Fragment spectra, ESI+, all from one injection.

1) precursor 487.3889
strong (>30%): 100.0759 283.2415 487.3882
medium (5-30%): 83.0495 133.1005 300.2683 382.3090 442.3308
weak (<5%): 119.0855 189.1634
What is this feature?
C30H51N2O3+; most likely C30H50N2O3 as [M+H]+. No structure assigned. Likely class: Steroids and steroid derivatives. Confidence 0.94. RT 5.8 min.

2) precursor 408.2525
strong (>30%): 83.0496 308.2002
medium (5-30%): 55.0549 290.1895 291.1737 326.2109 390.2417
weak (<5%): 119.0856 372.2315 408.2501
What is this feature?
Fragment formulas: 390.2417 C26H32NO2+, 326.2109 C21H28NO2+, 308.2002 C21H26NO+, 83.0496 C5H7O+. Ion formula C26H34NO3+; adduct and structure open. Confidence 0.98. RT 5.7 min.

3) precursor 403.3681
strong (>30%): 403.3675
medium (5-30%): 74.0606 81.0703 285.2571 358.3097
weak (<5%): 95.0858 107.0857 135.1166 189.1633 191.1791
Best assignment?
C26H47N2O+; most likely C26H46N2O as [M+H]+. No structure assigned. Confidence 0.95. RT 5.8 min.
Chance of each structure for C26H46N2O [M+H]+: 12% isosarcodine, CC(=O)N(C)C1CCC2(C)C(CCC3C2CCC2(C)C3CCC2C(C)N(C)C)C1; 6% Epipachysamine a, CC(=O)N(C)C(C)C1CCC2C3CCC4CC(N(C)C)CCC4(C)C3CCC21C; 82% not listed

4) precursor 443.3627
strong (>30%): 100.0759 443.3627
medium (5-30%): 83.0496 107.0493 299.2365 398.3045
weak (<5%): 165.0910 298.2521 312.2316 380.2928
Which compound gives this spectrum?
C28H47N2O2+; most likely C28H46N2O2 as [M+H]+. No structure assigned. Likely class: Steroids and steroid derivatives. Confidence 0.97. RT 5.8 min.
Chance of each structure for C28H46N2O2 [M+H]+: 5% CC(C)=CC(=O)NC1CCC2(C)C(CCC3C2CCC2(C)C3CCC2C(C)N(C)C)C1=O (in silico); 4% CC(C)=CC(=O)NC1CCC2(C)C(=CCC3C2CCC2(C)C3CC(O)C2C(C)N(C)C)C1; 3% CC(C)=CC(=O)NC1CC2CCC3C4=CCC(C(C)N(C)C)C4(C)CCC3C2(C)CC1O (in silico); 88% not listed

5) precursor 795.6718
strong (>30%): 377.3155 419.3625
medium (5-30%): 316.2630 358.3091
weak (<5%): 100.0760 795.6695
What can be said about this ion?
Unknown. RT 5.8 min.

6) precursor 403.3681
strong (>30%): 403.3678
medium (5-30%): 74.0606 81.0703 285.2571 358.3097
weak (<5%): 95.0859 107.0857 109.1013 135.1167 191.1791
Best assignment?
C26H47N2O+; most likely C26H46N2O as [M+H]+. No structure assigned. Likely class: Steroids and steroid derivatives. Confidence 0.96. RT 5.8 min.
Chance of each structure for C26H46N2O [M+H]+: 12% isosarcodine, CC(=O)N(C)C1CCC2(C)C(CCC3C2CCC2(C)C3CCC2C(C)N(C)C)C1; 6% Epipachysamine a, CC(=O)N(C)C(C)C1CCC2C3CCC4CC(N(C)C)CCC4(C)C3CCC21C; 82% not listed

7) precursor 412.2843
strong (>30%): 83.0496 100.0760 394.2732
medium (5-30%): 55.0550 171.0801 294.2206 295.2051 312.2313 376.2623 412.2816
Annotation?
Ion formula C26H38NO3+; adduct and structure open. Confidence 1.00. RT 5.7 min.

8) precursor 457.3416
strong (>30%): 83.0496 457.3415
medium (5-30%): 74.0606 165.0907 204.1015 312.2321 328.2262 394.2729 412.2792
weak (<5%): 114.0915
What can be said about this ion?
Assigned ions: 394.2729 C26H36NO2+, 204.1015 C12H14NO2+, 83.0496 C5H7O+, 74.0606 C3H8NO+. C28H45N2O3+; most likely C28H44N2O3 as [M+H]+. No structure assigned. Confidence 0.93. RT 5.7 min.
Chance of each structure for C28H44N2O3 [M+H]+: 21% CC(C)=CC(=O)NC1=CCC2(C)C(CC(O)C3C2CCC2(C)C3CCC2C(C)N(C)C)C1=O; 4% CC(C)=CC(=O)NC1=CCC2(C)C(CCC3C2CCC2(C)C3CC(O)C2C(C)N(C)C)C1=O; 75% not listed

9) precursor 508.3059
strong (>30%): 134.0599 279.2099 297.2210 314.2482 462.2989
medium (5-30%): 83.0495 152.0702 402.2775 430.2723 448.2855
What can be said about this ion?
Ion formula C31H42NO5+; adduct and structure open. Confidence 0.92. RT 5.8 min.

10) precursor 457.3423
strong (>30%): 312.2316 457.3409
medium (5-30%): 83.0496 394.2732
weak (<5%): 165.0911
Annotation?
C28H45N2O3+; most likely C28H44N2O3 as [M+H]+. No structure assigned. Likely class: Steroids and steroid derivatives. Confidence 0.92. RT 5.8 min.
Chance of each structure for C28H44N2O3 [M+H]+: 29% CC(C)=CC(=O)NC1=CCC2(C)C(CC(O)C3C2CCC2(C)C3CCC2C(C)N(C)C)C1=O; 10% CC(C)=CC(=O)NC1=CCC2(C)C(CCC3C2CCC2(C)C3CC(O)C2C(C)N(C)C)C1=O; 61% not listed

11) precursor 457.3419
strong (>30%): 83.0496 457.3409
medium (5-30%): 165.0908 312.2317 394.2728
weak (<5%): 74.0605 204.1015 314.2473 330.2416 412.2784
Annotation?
C28H45N2O3+; most likely C28H44N2O3 as [M+H]+. No structure assigned. Likely class: Steroids and steroid derivatives. Confidence 0.92. RT 5.7 min.
Chance of each structure for C28H44N2O3 [M+H]+: 16% CC(C)=CC(=O)NC1=CCC2(C)C(CC(O)C3C2CCC2(C)C3CCC2C(C)N(C)C)C1=O; 84% not listed

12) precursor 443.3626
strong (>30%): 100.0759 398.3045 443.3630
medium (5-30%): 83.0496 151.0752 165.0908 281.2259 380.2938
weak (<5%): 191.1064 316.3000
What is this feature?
C28H47N2O2+; most likely C28H46N2O2 as [M+H]+. No structure assigned. Likely class: Steroids and steroid derivatives. Confidence 0.94. RT 5.7 min.
Chance of each structure for C28H46N2O2 [M+H]+: 5% CC(C)=CC(=O)NC1CCC2(C)C(CCC3C2CCC2(C)C3CCC2C(C)N(C)C)C1=O (in silico); 4% CC(C)=CC(=O)NC1CCC2(C)C(=CCC3C2CCC2(C)C3CC(O)C2C(C)N(C)C)C1; 3% CC(C)=CC(=O)NC1CC2CCC3C4=CCC(C(C)N(C)C)C4(C)CCC3C2(C)CC1O (in silico); 88% not listed

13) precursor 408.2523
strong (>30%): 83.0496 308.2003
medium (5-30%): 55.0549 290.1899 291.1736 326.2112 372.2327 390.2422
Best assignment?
Ion formula C26H34NO3+; adduct and structure open. Confidence 0.98. RT 5.7 min.

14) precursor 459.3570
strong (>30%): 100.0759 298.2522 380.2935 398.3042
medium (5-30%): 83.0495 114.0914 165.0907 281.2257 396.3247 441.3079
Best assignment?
Ion formula C28H47N2O3+; adduct and structure open. Likely class: Steroids and steroid derivatives. Confidence 0.96. RT 5.8 min.

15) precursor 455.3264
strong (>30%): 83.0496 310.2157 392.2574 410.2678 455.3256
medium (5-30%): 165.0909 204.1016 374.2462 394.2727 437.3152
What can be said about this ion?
Peaks explained: 410.2678 C26H36NO3+, 392.2574 C26H34NO2+, 310.2157 C21H28NO+, 83.0496 C5H7O+. C28H43N2O3+; most likely C28H42N2O3 as [M+H]+. No structure assigned. Likely class: Steroids and steroid derivatives. Confidence 0.85. RT 5.7 min.

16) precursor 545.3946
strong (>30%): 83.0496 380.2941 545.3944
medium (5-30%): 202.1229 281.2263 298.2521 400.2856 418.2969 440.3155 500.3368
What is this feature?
C32H53N2O5+; most likely C32H52N2O5 as [M+H]+. No structure assigned. Likely class: Steroids and steroid derivatives. Confidence 0.93. RT 5.9 min.

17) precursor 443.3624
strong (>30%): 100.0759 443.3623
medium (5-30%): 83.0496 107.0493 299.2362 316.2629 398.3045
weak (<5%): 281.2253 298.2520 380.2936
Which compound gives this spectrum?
C28H47N2O2+; most likely C28H46N2O2 as [M+H]+. No structure assigned. Likely class: Steroids and steroid derivatives. Confidence 0.97. RT 5.8 min.
Chance of each structure for C28H46N2O2 [M+H]+: 5% CC(C)=CC(=O)NC1CCC2(C)C(CCC3C2CCC2(C)C3CCC2C(C)N(C)C)C1=O (in silico); 4% CC(C)=CC(=O)NC1CCC2(C)C(=CCC3C2CCC2(C)C3CC(O)C2C(C)N(C)C)C1; 3% CC(C)=CC(=O)NC1CC2CCC3C4=CCC(C(C)N(C)C)C4(C)CCC3C2(C)CC1O (in silico); 88% not listed

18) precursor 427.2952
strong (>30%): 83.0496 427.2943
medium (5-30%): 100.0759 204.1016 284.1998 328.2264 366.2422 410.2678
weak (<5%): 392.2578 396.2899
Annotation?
Fragments: 366.2422 C24H32NO2+, 328.2264 C21H30NO2+, 204.1016 C12H14NO2+, 83.0496 C5H7O+. Ion formula C26H39N2O3+; adduct and structure open. Likely class: Steroids and steroid derivatives. Confidence 0.99. RT 5.8 min.

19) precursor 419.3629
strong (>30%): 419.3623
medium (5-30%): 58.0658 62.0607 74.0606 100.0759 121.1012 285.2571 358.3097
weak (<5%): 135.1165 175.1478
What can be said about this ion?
C26H47N2O2+; most likely C26H46N2O2 as [M+H]+. No structure assigned. Confidence 0.94. RT 5.8 min.
Chance of each structure for C26H46N2O2 [M+H]+: 19% CC(=O)N(C)C(C)C1CCC2C3CCC4CC([N+](C)(C)[O-])CCC4(C)C3CCC21C (in silico); 81% not listed

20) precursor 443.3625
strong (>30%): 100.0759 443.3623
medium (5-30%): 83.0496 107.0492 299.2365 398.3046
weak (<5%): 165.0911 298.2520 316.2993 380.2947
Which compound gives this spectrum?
C28H47N2O2+; most likely C28H46N2O2 as [M+H]+. No structure assigned. Confidence 0.96. RT 5.8 min.
Chance of each structure for C28H46N2O2 [M+H]+: 5% CC(C)=CC(=O)NC1CCC2(C)C(CCC3C2CCC2(C)C3CCC2C(C)N(C)C)C1=O (in silico); 4% CC(C)=CC(=O)NC1CCC2(C)C(=CCC3C2CCC2(C)C3CC(O)C2C(C)N(C)C)C1; 3% CC(C)=CC(=O)NC1CC2CCC3C4=CCC(C(C)N(C)C)C4(C)CCC3C2(C)CC1O (in silico); 88% not listed

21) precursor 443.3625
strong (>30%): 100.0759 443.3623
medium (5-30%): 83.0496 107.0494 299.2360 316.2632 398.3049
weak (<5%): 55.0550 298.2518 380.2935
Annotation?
C28H47N2O2+; most likely C28H46N2O2 as [M+H]+. No structure assigned. Likely class: Steroids and steroid derivatives. Confidence 0.97. RT 5.8 min.
Chance of each structure for C28H46N2O2 [M+H]+: 5% CC(C)=CC(=O)NC1CCC2(C)C(CCC3C2CCC2(C)C3CCC2C(C)N(C)C)C1=O (in silico); 4% CC(C)=CC(=O)NC1CCC2(C)C(=CCC3C2CCC2(C)C3CC(O)C2C(C)N(C)C)C1; 3% CC(C)=CC(=O)NC1CC2CCC3C4=CCC(C(C)N(C)C)C4(C)CCC3C2(C)CC1O (in silico); 88% not listed

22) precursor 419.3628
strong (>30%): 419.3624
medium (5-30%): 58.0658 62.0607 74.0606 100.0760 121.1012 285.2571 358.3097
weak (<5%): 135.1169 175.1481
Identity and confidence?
C26H47N2O2+; most likely C26H46N2O2 as [M+H]+. No structure assigned. Likely class: Steroids and steroid derivatives. Confidence 0.94. RT 5.9 min.
Chance of each structure for C26H46N2O2 [M+H]+: 19% CC(=O)N(C)C(C)C1CCC2C3CCC4CC([N+](C)(C)[O-])CCC4(C)C3CCC21C (in silico); 81% not listed

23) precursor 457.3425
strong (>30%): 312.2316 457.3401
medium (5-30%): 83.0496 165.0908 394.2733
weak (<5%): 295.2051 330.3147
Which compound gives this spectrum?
C28H45N2O3+; most likely C28H44N2O3 as [M+H]+. No structure assigned. Likely class: Steroids and steroid derivatives. Confidence 0.91. RT 5.8 min.
Chance of each structure for C28H44N2O3 [M+H]+: 16% CC(C)=CC(=O)NC1=CCC2(C)C(CC(O)C3C2CCC2(C)C3CCC2C(C)N(C)C)C1=O; 84% not listed

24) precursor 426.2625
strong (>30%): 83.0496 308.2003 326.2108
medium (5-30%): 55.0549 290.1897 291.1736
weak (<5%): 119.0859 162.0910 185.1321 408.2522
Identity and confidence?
Fragment formulas: 326.2108 C21H28NO2+, 308.2003 C21H26NO+, 291.1736 C21H23O+, 290.1897 C21H24N+, 83.0496 C5H7O+, 55.0549 C4H7+. Ion formula C26H36NO4+; adduct and structure open. Confidence 0.94. RT 5.7 min.

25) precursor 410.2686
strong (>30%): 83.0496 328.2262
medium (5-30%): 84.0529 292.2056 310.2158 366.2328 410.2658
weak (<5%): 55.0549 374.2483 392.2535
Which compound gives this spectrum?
Main product ions: 328.2262 C21H30NO2+, 310.2158 C21H28NO+, 83.0496 C5H7O+. Ion formula C26H36NO3+; adduct and structure open. Confidence 0.98. RT 5.8 min.

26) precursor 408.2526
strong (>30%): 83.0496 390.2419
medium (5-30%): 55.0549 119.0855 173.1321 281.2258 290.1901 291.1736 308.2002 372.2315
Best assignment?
Main product ions: 390.2419 C26H32NO2+, 281.2258 C21H29+, 83.0496 C5H7O+. Ion formula C26H34NO3+; adduct and structure open. Confidence 0.98. RT 5.8 min.

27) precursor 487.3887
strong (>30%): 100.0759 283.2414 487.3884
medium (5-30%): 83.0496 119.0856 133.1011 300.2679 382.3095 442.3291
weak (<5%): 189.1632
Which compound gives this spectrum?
Assigned ions: 283.2414 C21H31+, 100.0759 C5H10NO+. C30H51N2O3+; most likely C30H50N2O3 as [M+H]+. No structure assigned. Confidence 0.94. RT 5.8 min.

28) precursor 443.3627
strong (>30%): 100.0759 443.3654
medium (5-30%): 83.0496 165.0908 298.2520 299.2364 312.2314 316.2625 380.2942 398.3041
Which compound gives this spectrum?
Assigned ions: 100.0759 C5H10NO+, 83.0496 C5H7O+. C28H47N2O2+; most likely C28H46N2O2 as [M+H]+. No structure assigned. Likely class: Steroids and steroid derivatives. Confidence 0.95. RT 5.8 min.
Chance of each structure for C28H46N2O2 [M+H]+: 5% CC(C)=CC(=O)NC1CCC2(C)C(CCC3C2CCC2(C)C3CCC2C(C)N(C)C)C1=O (in silico); 4% CC(C)=CC(=O)NC1CCC2(C)C(=CCC3C2CCC2(C)C3CC(O)C2C(C)N(C)C)C1; 3% CC(C)=CC(=O)NC1CC2CCC3C4=CCC(C(C)N(C)C)C4(C)CCC3C2(C)CC1O (in silico); 88% not listed

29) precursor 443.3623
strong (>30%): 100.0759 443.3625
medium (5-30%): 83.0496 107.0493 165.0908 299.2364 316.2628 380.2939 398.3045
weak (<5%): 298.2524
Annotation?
C28H47N2O2+; most likely C28H46N2O2 as [M+H]+. No structure assigned. Likely class: Steroids and steroid derivatives. Confidence 0.97. RT 5.7 min.
Chance of each structure for C28H46N2O2 [M+H]+: 5% CC(C)=CC(=O)NC1CCC2(C)C(CCC3C2CCC2(C)C3CCC2C(C)N(C)C)C1=O (in silico); 4% CC(C)=CC(=O)NC1CCC2(C)C(=CCC3C2CCC2(C)C3CC(O)C2C(C)N(C)C)C1; 3% CC(C)=CC(=O)NC1CC2CCC3C4=CCC(C(C)N(C)C)C4(C)CCC3C2(C)CC1O (in silico); 88% not listed

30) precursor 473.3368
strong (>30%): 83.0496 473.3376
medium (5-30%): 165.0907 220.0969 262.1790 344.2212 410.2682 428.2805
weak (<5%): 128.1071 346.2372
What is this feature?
Ion formula C28H45N2O4+; adduct and structure open. Likely class: Steroids and steroid derivatives. Confidence 0.99. RT 5.8 min.

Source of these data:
Organism: Sarcococca ruscifolia
Acquired on: Orbitrap Fusion
This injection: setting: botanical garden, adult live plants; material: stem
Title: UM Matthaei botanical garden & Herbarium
Tags: Plant peptides
